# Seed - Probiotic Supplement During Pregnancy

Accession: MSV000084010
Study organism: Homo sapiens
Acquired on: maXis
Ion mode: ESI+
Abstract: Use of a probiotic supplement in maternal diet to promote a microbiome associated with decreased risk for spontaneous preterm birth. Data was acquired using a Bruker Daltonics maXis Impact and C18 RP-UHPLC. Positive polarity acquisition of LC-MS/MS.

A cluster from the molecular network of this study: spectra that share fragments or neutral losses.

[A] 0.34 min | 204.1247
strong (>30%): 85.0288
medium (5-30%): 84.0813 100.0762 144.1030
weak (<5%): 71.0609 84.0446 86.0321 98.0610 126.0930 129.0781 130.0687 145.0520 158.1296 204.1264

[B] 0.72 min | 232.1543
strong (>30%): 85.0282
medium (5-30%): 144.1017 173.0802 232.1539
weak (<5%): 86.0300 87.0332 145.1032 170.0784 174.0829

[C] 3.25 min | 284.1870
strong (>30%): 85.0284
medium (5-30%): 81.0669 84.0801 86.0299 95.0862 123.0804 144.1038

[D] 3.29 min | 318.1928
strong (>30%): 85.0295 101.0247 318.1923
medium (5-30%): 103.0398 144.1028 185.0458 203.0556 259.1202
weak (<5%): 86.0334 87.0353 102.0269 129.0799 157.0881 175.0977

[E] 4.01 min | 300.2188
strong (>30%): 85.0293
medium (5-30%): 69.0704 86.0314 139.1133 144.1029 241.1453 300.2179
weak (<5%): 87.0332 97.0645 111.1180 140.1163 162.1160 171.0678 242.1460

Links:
E - B: 68.0645 (+C5H8)
B - A: 28.0296 (+C2H4)
D - B: 86.0386 (+C4H6O2)
E - C: 16.0319 (+CH4)

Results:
B: Losses: C3H9N (trimethylamine) to 173.0802, C4H8O2 (C4H8O2) to 144.1017. Characteristic ions: 85.0282 acylcarnitine marker. [M+H]+ of CAR 4:0, C11H21NO4; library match, given at the level the spectrum supports. Branching and the place of the chain on the backbone are not determined.
E: acylcarnitine; CAR 9:1; C16H29NO4; [M+H]+.
A: Main product ions: 144.1030 C7H14NO2+, 85.0288 C4H5O2+. [M]+ of C9H18NO4. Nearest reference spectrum Acetylcarnitine, CC(=O)OC(CC(=O)O)C[N+](C)(C)C; the fit is partial, so an isomer is as likely. In shorthand, CAR 2:0.
D: Level 3: CAR 8:1;O2 | C15H27NO6 | [M+H]+. The places of the oxygens and of any double bond are not determined.
C: Composition C15H26NO4+; not identified further.
